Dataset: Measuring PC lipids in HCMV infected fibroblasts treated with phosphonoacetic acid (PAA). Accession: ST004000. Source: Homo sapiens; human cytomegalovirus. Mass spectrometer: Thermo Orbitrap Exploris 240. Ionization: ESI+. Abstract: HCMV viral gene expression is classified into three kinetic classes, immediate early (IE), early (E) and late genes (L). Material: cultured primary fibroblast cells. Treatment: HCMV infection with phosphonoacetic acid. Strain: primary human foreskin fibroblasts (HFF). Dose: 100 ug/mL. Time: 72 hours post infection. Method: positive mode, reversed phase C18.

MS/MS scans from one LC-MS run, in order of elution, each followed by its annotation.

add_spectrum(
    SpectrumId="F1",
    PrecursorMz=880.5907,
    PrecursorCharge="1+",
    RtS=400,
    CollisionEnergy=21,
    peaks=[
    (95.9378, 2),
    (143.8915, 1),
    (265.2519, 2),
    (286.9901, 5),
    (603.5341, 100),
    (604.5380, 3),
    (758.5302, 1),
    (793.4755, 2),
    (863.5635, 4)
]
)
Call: Level 3: PI 36:2 | C45H83O13P | [M+NH4]+. Only the total of carbons and double bonds is known.
Peak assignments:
  603.5341 = C39H71O4+

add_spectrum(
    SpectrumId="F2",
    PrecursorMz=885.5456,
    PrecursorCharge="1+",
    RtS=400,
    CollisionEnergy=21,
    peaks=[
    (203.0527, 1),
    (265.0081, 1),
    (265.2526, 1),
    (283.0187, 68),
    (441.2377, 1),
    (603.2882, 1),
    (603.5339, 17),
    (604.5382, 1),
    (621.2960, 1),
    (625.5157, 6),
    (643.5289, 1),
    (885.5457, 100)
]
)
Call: Ion C45H83NaO13P+, likely [M+Na]+ of C45H83O13P; structure open. Likely class: Glycerophospholipids.
Peak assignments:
  283.0187 = C6H13NaO9P+
  885.5457 = C45H83NaO13P+ precursor

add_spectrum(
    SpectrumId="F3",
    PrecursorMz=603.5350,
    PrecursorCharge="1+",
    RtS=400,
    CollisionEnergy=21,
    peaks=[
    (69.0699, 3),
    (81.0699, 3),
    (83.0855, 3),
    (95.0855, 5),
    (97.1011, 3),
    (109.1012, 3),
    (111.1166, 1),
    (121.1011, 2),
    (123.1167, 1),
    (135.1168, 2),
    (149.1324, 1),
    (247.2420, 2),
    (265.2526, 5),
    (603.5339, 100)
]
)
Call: The ion is C39H71O4+. Likely class: Glycerolipids.
Peak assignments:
  69.0699 = C5H9+
  81.0699 = C6H9+
  83.0855 = C6H11+
  95.0855 = C7H11+
  97.1011 = C7H13+
  109.1012 = C8H13+
  111.1166 = C8H15+
  121.1011 = C9H13+
  123.1167 = C9H15+
  135.1168 = C10H15+
  149.1324 = C11H17+
  247.2420 = C18H31+
  265.2526 = C18H33O+
  603.5339 = C39H71O4+ precursor

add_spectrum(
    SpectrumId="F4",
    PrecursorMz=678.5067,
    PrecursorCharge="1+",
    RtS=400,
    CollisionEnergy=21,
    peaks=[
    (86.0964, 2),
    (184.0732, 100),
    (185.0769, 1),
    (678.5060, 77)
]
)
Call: Ion C36H73NO8P+, likely [M+H]+ of C36H72NO8P; structure open. Likely class: Glycerophospholipids.
Peak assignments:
  184.0732 = C5H15NO4P+
  678.5060 = C36H73NO8P+ precursor

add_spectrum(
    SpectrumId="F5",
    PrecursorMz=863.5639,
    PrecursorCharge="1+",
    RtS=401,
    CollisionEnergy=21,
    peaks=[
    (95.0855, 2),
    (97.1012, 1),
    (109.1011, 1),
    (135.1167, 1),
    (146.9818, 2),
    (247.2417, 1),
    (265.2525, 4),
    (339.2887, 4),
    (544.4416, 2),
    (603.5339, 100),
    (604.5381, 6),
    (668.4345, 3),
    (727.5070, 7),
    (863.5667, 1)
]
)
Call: Ion C45H84O13P+, likely [M+H]+ of C45H83O13P; structure open. Likely class: Glycerophospholipids.
Peak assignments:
  265.2525 = C18H33O+
  603.5339 = C39H71O4+
  727.5070 = C44H72O6P+ loss of CH12O7
  863.5667 = C45H84O13P+ precursor

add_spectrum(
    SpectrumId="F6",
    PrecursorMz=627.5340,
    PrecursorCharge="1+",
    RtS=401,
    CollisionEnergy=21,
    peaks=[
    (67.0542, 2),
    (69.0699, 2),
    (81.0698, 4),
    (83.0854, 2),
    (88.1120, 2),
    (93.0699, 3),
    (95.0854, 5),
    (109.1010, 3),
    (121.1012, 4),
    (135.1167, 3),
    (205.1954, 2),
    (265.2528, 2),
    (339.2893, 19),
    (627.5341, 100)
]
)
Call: Ion C41H71O4+, likely [M+H-H2O]+ of C41H72O5; structure open. Likely class: Glycerolipids.
Peak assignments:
  67.0542 = C5H7+
  69.0699 = C5H9+
  81.0698 = C6H9+
  83.0854 = C6H11+
  93.0699 = C7H9+
  95.0854 = C7H11+
  109.1010 = C8H13+
  121.1012 = C9H13+
  135.1167 = C10H15+
  205.1954 = C15H25+
  265.2528 = C18H33O+
  339.2893 = C21H39O3+
  627.5341 = C41H71O4+ precursor

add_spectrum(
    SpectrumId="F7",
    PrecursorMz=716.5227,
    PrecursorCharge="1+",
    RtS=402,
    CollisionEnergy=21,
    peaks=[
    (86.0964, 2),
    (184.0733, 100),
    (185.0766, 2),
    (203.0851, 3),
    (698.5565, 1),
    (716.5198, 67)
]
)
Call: The ion is C39H75NO8P+. Likely class: Glycerophospholipids.
Peak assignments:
  184.0733 = C5H15NO4P+
  716.5198 = C39H75NO8P+ precursor

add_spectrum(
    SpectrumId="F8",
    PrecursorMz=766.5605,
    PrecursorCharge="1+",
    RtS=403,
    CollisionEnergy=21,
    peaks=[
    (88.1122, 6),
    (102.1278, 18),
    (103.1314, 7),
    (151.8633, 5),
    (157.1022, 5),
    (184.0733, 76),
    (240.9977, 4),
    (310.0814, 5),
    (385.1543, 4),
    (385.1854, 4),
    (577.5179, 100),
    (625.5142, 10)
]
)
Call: The ion is C40H81NO10P+. Likely class: Glycerophospholipids.
Peak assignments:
  184.0733 = C5H15NO4P+
  577.5179 = C37H69O4+ loss of C3H12NO6P

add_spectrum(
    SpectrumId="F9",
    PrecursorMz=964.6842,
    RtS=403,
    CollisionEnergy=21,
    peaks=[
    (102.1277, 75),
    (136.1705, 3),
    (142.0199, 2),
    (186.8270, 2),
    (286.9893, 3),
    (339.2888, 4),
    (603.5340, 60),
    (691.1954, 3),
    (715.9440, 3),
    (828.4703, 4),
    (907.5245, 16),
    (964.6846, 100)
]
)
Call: Not annotated.

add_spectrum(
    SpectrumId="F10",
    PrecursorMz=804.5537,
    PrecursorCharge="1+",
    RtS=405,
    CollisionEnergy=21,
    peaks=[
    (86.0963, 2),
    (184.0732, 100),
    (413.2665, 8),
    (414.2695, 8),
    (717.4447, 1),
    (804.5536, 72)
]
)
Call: Fragments are those of a phosphatidylcholine. Mass fits PC 38:7, C46H78NO8P, as [M+H]+.
Peak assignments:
  184.0732 = C5H15NO4P+
  413.2665 = C19H42O7P+
  804.5536 = C46H79NO8P+ precursor

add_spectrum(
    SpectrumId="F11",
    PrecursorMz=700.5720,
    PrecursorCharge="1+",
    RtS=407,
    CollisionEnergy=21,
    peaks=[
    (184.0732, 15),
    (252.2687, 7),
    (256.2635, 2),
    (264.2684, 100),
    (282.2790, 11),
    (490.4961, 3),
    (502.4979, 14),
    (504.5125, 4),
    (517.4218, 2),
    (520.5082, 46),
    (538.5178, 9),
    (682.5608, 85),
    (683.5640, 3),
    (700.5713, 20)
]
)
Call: Head-group and chain ions give hexosylceramide: HexCer 18:1;O2/16:0, C40H77NO8, [M+H]+.
Peak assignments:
  252.2687 = C17H34N+
  264.2684 = C18H34N+
  282.2790 = C18H36NO+
  502.4979 = C34H64NO+ loss of C6H14O7
  520.5082 = C34H66NO2+ loss of C6H12O6
  538.5178 = C34H68NO3+ loss of C6H10O5
  682.5608 = C40H76NO7+ loss of H2O
  700.5713 = C40H78NO8+ precursor

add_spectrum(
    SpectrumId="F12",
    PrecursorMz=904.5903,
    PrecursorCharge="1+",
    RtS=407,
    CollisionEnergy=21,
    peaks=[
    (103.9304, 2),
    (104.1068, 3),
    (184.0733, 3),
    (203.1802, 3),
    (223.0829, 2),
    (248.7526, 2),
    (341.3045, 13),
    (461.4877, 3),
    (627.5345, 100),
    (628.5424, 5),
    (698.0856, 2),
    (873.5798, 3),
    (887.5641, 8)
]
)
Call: PI 38:4, C47H83O13P, [M+NH4]+; phosphatidylinositol by its class-specific fragments.
Peak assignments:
  341.3045 = C21H41O3+
  627.5345 = C41H71O4+
  628.5424 = C37H75NO4P+
  887.5641 = C47H84O13P+ loss of NH3

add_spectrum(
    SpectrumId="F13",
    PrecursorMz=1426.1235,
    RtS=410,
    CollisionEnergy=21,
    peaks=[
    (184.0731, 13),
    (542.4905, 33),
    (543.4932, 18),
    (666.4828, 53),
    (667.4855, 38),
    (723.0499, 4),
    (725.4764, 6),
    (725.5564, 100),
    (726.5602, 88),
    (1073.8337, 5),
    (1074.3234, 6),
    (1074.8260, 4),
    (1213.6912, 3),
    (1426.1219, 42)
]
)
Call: No confident match or formula.

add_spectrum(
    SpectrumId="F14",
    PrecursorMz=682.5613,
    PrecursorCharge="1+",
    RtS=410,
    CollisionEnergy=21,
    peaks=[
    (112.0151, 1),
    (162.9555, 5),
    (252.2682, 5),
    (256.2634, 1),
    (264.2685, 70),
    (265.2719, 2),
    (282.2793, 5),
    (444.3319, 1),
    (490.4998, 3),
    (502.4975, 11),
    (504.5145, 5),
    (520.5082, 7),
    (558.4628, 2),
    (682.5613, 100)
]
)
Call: The ion is C40H76NO7+. Likely class: Sphingolipids. May be an in-source fragment of F11.
Peak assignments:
  252.2682 = C17H34N+
  264.2685 = C18H34N+
  282.2793 = C18H36NO+
  502.4975 = C34H64NO+ loss of C6H12O6
  504.5145 = C34H66NO+ loss of C6H10O6
  520.5082 = C34H66NO2+ loss of C6H10O5
  682.5613 = C40H76NO7+ precursor

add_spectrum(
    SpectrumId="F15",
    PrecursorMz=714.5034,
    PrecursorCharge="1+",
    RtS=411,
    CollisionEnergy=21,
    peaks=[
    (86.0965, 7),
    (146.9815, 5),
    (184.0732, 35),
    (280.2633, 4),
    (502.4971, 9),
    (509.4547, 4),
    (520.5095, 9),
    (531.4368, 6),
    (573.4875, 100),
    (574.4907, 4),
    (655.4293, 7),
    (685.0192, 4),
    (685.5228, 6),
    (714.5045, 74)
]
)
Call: The ion is C39H73NO8P+. Likely class: Glycerophospholipids.
Peak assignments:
  86.0965 = C5H12N+
  184.0732 = C5H15NO4P+
  280.2633 = C18H34NO+
  502.4971 = C34H64NO+
  520.5095 = C34H66NO2+ loss of C5H7O6P
  573.4875 = C37H65O4+ loss of C2H8NO4P
  714.5045 = C39H73NO8P+ precursor

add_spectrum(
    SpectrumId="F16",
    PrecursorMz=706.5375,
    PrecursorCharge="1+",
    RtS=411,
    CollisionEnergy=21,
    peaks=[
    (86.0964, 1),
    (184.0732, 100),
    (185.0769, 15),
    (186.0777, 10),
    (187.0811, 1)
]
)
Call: Ion C38H77NO8P+, likely [M+H]+ of C38H76NO8P; structure open. Likely class: Glycerophospholipids.
Peak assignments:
  184.0732 = C5H15NO4P+

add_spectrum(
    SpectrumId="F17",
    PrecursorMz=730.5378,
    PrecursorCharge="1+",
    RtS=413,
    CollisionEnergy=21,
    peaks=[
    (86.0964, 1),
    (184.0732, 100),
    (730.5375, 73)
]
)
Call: The ion is C40H77NO8P+. Likely class: Glycerophospholipids.
Peak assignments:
  184.0732 = C5H15NO4P+
  730.5375 = C40H77NO8P+ precursor

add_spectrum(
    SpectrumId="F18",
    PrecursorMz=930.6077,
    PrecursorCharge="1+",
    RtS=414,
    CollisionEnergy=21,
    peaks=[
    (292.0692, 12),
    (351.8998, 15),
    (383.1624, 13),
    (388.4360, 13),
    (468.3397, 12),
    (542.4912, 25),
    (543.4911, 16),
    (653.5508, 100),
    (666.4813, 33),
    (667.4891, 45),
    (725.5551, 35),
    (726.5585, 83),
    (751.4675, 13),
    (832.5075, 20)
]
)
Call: PI 40:5, C49H85O13P, [M+NH4]+; phosphatidylinositol by its class-specific fragments.
Peak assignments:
  383.1624 = C19H28O6P+
  543.4911 = C33H68O3P+
  653.5508 = C43H73O4+
  667.4891 = C35H72O9P+
  725.5551 = C42H77O9+
  832.5075 = C43H77O13P+•

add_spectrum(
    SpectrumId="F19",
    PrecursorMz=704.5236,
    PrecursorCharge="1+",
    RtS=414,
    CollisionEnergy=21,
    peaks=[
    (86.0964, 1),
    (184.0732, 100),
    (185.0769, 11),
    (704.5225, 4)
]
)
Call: [M+H]+ of PC 30:1, C38H74NO8P.
Peak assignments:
  184.0732 = C5H15NO4P+
  704.5225 = C38H75NO8P+ precursor

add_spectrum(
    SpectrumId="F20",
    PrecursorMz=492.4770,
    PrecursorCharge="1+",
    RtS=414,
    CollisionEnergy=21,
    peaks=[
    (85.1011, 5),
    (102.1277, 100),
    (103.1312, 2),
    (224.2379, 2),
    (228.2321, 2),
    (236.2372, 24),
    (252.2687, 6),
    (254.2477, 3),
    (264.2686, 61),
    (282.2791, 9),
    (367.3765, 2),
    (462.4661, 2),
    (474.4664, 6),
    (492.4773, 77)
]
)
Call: Ion C32H62NO2+, likely [M+H-H2O]+ of C32H63NO3; structure open. Likely class: Sphingolipids.
Peak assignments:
  85.1011 = C6H13+
  102.1277 = C6H16N+
  236.2372 = C16H30N+
  252.2687 = C17H34N+
  264.2686 = C18H34N+
  282.2791 = C18H36NO+
  474.4664 = C32H60NO+ loss of H2O
  492.4773 = C32H62NO2+ precursor

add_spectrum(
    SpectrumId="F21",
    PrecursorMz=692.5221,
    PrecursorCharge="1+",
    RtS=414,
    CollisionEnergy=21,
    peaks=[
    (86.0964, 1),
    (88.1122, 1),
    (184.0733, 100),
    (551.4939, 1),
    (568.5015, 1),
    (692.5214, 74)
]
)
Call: Level 3: PC 29:0 | C37H74NO8P | [M+H]+. Sum composition; the individual chains are not resolved.
Peak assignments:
  184.0733 = C5H15NO4P+
  692.5214 = C37H75NO8P+ precursor

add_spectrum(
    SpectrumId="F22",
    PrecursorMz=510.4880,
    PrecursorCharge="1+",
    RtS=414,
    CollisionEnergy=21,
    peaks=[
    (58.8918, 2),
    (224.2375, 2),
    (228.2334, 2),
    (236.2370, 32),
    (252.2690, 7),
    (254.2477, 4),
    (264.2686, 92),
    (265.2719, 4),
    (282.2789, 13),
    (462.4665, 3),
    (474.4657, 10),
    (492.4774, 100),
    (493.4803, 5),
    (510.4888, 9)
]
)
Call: [M+H]+ of Cer 32:1;O2, C32H63NO3 (rule-based lipid annotation). Sum composition; the individual chains are not resolved.
Peak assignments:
  236.2370 = C16H30N+
  252.2690 = C17H34N+
  264.2686 = C18H34N+
  282.2789 = C18H36NO+
  474.4657 = C32H60NO+ loss of 2 H2O
  492.4774 = C32H62NO2+ loss of H2O
  510.4888 = C32H64NO3+ precursor

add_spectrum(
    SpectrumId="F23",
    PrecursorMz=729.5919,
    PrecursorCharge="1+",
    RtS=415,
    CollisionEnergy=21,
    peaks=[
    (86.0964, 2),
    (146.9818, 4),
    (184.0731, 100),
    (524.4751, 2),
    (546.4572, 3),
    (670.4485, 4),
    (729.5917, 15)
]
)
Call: [M+H]+ of SM 36:2;O2, C41H81N2O6P.
Peak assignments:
  184.0731 = C5H15NO4P+
  729.5917 = C41H82N2O6P+ precursor

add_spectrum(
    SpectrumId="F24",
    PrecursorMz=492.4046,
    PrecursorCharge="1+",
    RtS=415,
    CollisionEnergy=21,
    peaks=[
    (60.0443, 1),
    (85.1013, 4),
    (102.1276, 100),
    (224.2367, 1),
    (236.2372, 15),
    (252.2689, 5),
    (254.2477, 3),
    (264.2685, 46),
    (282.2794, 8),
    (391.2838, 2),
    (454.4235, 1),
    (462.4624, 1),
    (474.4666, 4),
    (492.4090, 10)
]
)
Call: Best ion formula, uncertain: C30H54NO4+.
Candidates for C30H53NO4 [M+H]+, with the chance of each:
  40% CCCCCCNC(=O)CCC(C)C1CCC2C3C(O)CC4CC(O)CCC4(C)C3CC(O)C12C
  7% CCCCCCNC(=O)CCC(C)C1CCC2C3C(O)C(O)C4CC(O)CCC4(C)C3CCC12C (in silico)
  53% other
Peak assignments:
  102.1276 = C6H16N+
  236.2372 = C16H30N+
  252.2689 = C17H34N+
  264.2685 = C18H34N+
  282.2794 = C18H36NO+
  492.4090 = C30H54NO4+ precursor

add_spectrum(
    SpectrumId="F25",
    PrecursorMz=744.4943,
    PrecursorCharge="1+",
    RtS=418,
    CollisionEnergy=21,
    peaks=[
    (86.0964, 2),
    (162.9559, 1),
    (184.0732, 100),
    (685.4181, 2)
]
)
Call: The ion is C41H72NNaO7P+. Likely class: Glycerophospholipids. Another ion of the same compound would help confirm this.

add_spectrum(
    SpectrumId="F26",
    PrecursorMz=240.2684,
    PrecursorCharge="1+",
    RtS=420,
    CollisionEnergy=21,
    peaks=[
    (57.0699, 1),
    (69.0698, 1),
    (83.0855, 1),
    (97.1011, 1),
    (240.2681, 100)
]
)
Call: The ion is C16H34N+.
Peak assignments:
  57.0699 = C4H9+ loss of C12H25N
  69.0698 = C5H9+ loss of C11H25N
  83.0855 = C6H11+ loss of C10H23N
  97.1011 = C7H13+ loss of C9H21N
  240.2681 = C16H34N+ precursor

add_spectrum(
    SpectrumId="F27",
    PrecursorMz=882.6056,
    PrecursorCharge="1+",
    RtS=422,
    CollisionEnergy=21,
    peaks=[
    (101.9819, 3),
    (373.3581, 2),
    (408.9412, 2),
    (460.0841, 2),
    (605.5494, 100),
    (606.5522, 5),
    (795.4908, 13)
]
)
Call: Level 3: PI 36:1 | C45H85O13P | [M+NH4]+. Sum composition; the individual chains are not resolved.
Peak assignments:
  605.5494 = C39H73O4+

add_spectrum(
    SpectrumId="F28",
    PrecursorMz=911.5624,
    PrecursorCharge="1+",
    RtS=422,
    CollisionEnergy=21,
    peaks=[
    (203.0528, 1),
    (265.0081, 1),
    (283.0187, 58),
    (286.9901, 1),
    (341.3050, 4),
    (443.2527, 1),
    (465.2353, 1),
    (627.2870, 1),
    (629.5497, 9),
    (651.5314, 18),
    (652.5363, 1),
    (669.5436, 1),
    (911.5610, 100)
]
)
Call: [M+Na]+ of PI 38:3, C47H85O13P.
Peak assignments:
  283.0187 = C6H13NaO9P+
  341.3050 = C21H41O3+
  629.5497 = C41H73O4+
  911.5610 = C47H85NaO13P+ precursor

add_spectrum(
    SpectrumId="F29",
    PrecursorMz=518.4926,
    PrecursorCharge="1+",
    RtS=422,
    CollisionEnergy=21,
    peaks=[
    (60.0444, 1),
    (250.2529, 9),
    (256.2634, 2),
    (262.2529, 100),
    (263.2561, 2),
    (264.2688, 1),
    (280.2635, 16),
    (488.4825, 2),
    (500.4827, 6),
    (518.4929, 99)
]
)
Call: The ion is C34H64NO2+. Likely class: Sphingolipids.
Peak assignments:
  250.2529 = C17H32N+
  262.2529 = C18H32N+
  280.2635 = C18H34NO+
  500.4827 = C34H62NO+ loss of H2O
  518.4929 = C34H64NO2+ precursor

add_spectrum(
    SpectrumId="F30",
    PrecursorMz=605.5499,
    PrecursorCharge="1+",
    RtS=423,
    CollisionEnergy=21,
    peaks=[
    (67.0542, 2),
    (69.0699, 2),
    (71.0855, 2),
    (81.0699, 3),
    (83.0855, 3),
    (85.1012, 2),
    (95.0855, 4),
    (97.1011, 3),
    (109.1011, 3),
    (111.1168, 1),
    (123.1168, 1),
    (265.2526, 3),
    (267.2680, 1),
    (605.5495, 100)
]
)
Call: The ion is C39H73O4+. Likely class: Glycerolipids.
Peak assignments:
  67.0542 = C5H7+
  69.0699 = C5H9+
  71.0855 = C5H11+
  81.0699 = C6H9+
  83.0855 = C6H11+
  85.1012 = C6H13+
  95.0855 = C7H11+
  97.1011 = C7H13+
  109.1011 = C8H13+
  111.1168 = C8H15+
  123.1168 = C9H15+
  265.2526 = C18H33O+
  267.2680 = C18H35O+
  605.5495 = C39H73O4+ precursor

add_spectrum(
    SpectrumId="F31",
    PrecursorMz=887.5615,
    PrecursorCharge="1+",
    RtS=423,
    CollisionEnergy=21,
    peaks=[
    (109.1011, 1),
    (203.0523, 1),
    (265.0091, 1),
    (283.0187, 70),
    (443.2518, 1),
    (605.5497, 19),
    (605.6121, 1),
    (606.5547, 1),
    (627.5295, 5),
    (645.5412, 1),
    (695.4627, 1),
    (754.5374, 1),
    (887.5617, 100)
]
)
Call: Ion C45H85NaO13P+, likely [M+Na]+ of C45H85O13P; structure open. Likely class: Glycerophospholipids.
Peak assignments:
  283.0187 = C6H13NaO9P+
  605.5497 = C39H73O4+
  887.5617 = C45H85NaO13P+ precursor

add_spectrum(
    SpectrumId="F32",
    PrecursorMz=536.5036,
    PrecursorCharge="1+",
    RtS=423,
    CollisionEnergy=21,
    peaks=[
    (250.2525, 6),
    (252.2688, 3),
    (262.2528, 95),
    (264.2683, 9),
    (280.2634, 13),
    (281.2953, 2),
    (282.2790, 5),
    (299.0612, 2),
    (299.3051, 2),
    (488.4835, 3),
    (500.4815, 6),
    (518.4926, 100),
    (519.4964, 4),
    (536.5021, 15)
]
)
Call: Ion C34H66NO3+, likely [M+H]+ of C34H65NO3; structure open. Likely class: Sphingolipids.
Peak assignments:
  250.2525 = C17H32N+
  262.2528 = C18H32N+
  264.2683 = C18H34N+
  280.2634 = C18H34NO+
  282.2790 = C18H36NO+
  500.4815 = C34H62NO+ loss of 2 H2O
  518.4926 = C34H64NO2+ loss of H2O
  536.5021 = C34H66NO3+ precursor

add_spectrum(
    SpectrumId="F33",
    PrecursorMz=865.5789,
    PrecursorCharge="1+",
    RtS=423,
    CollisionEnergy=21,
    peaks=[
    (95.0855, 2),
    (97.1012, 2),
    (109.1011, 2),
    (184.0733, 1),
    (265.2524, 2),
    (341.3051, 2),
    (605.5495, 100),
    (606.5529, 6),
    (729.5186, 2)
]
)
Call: Ion C45H86O13P+, likely [M+H]+ of C45H85O13P; structure open. Likely class: Glycerophospholipids.
Peak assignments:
  605.5495 = C39H73O4+
